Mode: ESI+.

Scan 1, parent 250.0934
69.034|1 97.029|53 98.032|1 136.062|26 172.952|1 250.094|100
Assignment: Ion formula C10H12N5O3+; adduct and structure open. May be an in-source fragment. (p = 0.99). tR 18 s.
Peak assignments: m/z 97.029 C5H5O2+ (loss of C5H7N5O); m/z 136.062 C5H6N5+ (loss of C5H6O3); m/z 250.094 precursor

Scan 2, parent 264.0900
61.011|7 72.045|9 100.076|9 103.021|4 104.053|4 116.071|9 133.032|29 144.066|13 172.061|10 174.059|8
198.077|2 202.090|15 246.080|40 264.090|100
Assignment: Ion C10H18NO5S+, likely [M+H]+ of C10H17NO5S; structure open. (p = 0.83). tR 19 s.
Candidates for C10H17NO5S [M+H]+, with the chance of each: 5% O=C1COCC(CO)N1CC1CCCS1(=O)=O; 5% O=C1COCC(CO)N1CC1CCS(=O)(=O)C1; 90% not listed
Peak assignments: m/z 61.011 C2H5S+; m/z 72.045 C3H6NO+ (loss of C7H12O4S); m/z 100.076 C5H10NO+ (loss of C5H8O4S); m/z 103.021 C4H7OS+ (loss of C6H11NO4); m/z 104.053 C4H10NS+ (loss of C6H8O5); m/z 116.071 C5H10NO2+ (loss of C5H8O3S); m/z 133.032 C5H9O2S+ (loss of C5H9NO3); m/z 144.066 C6H10NO3+ (loss of C4H8O2S); m/z 172.061 C7H10NO4+ (loss of C3H8OS); m/z 174.059 C7H12NO2S+ (loss of C3H6O3); m/z 198.077 C9H12NO4+ (loss of CH6OS); m/z 202.090 C9H16NO2S+ (loss of CH2O3); m/z 246.080 C10H16NO4S+ (loss of H2O); m/z 264.090 precursor

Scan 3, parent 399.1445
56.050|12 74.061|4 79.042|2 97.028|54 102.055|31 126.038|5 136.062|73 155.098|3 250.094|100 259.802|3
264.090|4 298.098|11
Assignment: S-adenosyl-L-methionine, C15H22N6O5S, [M+H]+, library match (level 2). SMILES C1(O)C(O)C(C[S+](C)CCC(N)C(=O)[O-])OC1n1cnc2c(N)ncnc21. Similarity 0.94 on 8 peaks. tR 19 s.
Peak assignments: m/z 56.050 C3H6N+; m/z 74.061 C3H8NO+; m/z 97.028 C5H5O2+; m/z 102.055 C4H8NO2+; m/z 136.062 C5H6N5+ protonated adenine; m/z 250.094 C10H12N5O3+ (*CC1OC(n2cnc3c(N)ncnc32)C(O)C1O); m/z 264.090 C10H18NO5S+ (*C1OC(C[S+](C)CCC(N)C(=O)[O-])C(O)C1O)

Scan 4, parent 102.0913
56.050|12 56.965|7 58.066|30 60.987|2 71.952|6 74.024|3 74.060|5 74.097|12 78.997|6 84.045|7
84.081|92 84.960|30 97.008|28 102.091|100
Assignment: Ion formula C5H12NO+; adduct and structure open. May be an in-source fragment. (p = 0.99). tR 20 s.
Peak assignments: m/z 56.050 C3H6N+ (loss of C2H6O); m/z 58.066 C3H8N+ (loss of C2H4O); m/z 74.060 C3H8NO+ (loss of C2H4); m/z 74.097 C4H12N+ (loss of CO); m/z 84.081 C5H10N+ (loss of H2O); m/z 102.091 precursor

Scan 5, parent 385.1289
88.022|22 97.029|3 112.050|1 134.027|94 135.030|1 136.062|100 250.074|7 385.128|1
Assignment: [M+H]+, C14H20N6O5S, C(SCCC(N)C(=O)O)C1OC(n2cnc3c(N)ncnc32)C(O)C1O, S-adenosylhomocysteine [level 2] A positional isomer or stereoisomer could give the same spectrum. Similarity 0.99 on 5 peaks. tR 21 s.
Peak assignments: m/z 88.022 C3H6NS+; m/z 97.029 C5H5O2+; m/z 134.027 C4H8NO2S+ (*SCCC(N)C(=O)O); m/z 136.062 C5H6N5+ protonated adenine; m/z 250.074 C9H16NO5S+ (*C1OC(CSCCC(N)C(=O)O)C(O)C1O); m/z 385.128 precursor

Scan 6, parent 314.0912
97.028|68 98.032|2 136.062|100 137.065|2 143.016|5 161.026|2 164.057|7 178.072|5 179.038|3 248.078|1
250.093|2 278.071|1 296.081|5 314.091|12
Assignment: Level 2: 5'-Deoxy-5'-(methylsulfinyl)adenosine | C11H15N5O4S | [M+H]+ | CS(=O)CC1OC(n2cnc3c(N)ncnc32)C(O)C1O. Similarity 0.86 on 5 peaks. tR 22 s.
Peak assignments: m/z 97.028 C5H5O2+; m/z 136.062 C5H6N5+ protonated adenine; m/z 143.016 C6H7O2S+ (loss of C5H9N5O2); m/z 164.057 C6H6N5O+ (loss of C5H10O3S); m/z 178.072 C7H8N5O+ (loss of C4H8O3S); m/z 314.091 precursor

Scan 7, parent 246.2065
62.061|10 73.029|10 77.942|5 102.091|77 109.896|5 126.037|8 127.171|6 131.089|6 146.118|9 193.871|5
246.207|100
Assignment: Ion formula C13H28NO3+; adduct and structure open. (p = 0.95). tR 24 s.
Peak assignments: m/z 62.061 C2H8NO+ (loss of C11H20O2); m/z 73.029 C3H5O2+ (loss of C10H23NO); m/z 102.091 C5H12NO+ (loss of C8H16O2); m/z 146.118 C7H16NO2+ (loss of C6H12O); m/z 246.207 precursor

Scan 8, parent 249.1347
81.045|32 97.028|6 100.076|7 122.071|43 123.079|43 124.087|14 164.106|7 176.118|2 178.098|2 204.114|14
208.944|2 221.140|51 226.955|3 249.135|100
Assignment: Ion formula C12H17N4O2+; adduct and structure open. (p = 0.98). tR 28 s.
Peak assignments: m/z 81.045 C4H5N2+ (loss of C8H12N2O2); m/z 97.028 C5H5O2+ (loss of C7H12N4); m/z 100.076 C5H10NO+ (loss of C7H7N3O); m/z 122.071 C6H8N3+ (loss of C6H9NO2); m/z 123.079 C6H9N3+•; m/z 124.087 C6H10N3+ (loss of C6H7NO2); m/z 164.106 C8H12N4+•; m/z 176.118 C10H14N3+ (loss of C2H3NO2); m/z 178.098 C9H12N3O+ (loss of C3H5NO); m/z 204.114 C11H14N3O+ (loss of CH3NO); m/z 249.135 precursor

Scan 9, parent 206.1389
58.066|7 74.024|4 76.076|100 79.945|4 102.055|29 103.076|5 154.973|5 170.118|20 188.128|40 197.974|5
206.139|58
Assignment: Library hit: Dexpanthenol; C9H19NO4; [M+H]+; CC(C)(CO)C(O)C(=O)NCCCO. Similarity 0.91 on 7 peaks. tR 34 s.
Peak assignments: m/z 58.066 C3H8N+ (loss of C6H12O4); m/z 74.024 C2H4NO2+ (loss of C7H16O2); m/z 76.076 C3H10NO+ (loss of C6H10O3); m/z 102.055 C4H8NO2+ (*C(=O)NCCCO); m/z 103.076 C5H11O2+ (*C(O)C(C)(C)CO); m/z 170.118 C9H16NO2+ (loss of 2 H2O); m/z 188.128 C9H18NO3+ (loss of H2O); m/z 206.139 precursor

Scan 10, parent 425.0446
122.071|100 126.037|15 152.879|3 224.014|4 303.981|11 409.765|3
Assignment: Ion formula C12H19N4O7P2S+; adduct and structure open. (p = 1.00). tR 47 s.
Candidates for C12H18N4O7P2S [M+H]+, with the chance of each: 30% Thiamine pyrophosphate, Cc1ncc(C[n+]2csc(CCOP(=O)([O-])OP(=O)(O)O)c2C)c(N)n1; 70% not listed
Peak assignments: m/z 122.071 C6H8N3+; m/z 126.037 C6H8NS+; m/z 303.981 C6H12NO7P2S+ (loss of C6H7N3)

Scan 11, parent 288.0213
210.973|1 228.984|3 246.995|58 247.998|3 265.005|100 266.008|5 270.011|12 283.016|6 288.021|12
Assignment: Unknown. tR 49 s.

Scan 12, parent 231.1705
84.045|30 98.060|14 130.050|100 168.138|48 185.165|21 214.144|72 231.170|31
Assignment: Ion C11H23N2O3+, likely [M+H]+ of C11H22N2O3; structure open. Class: Carboxylic acids and derivatives. (p = 0.74). tR 109 s.
Peak assignments: m/z 84.045 C4H6NO+ (loss of C7H17NO2); m/z 98.060 C5H8NO+ (loss of C6H15NO2); m/z 130.050 C5H8NO3+ (loss of C6H15N); m/z 168.138 C10H18NO+ (loss of CH5NO2); m/z 185.165 C10H21N2O+ (loss of CH2O2); m/z 214.144 C11H20NO3+ (loss of NH3); m/z 231.170 precursor

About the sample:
Acquired on: Q Exactive
Run type: standard
Method: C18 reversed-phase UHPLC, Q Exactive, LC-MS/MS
Material: Sigma chemical standard mixture
Data set: ONR - Primary - Standards
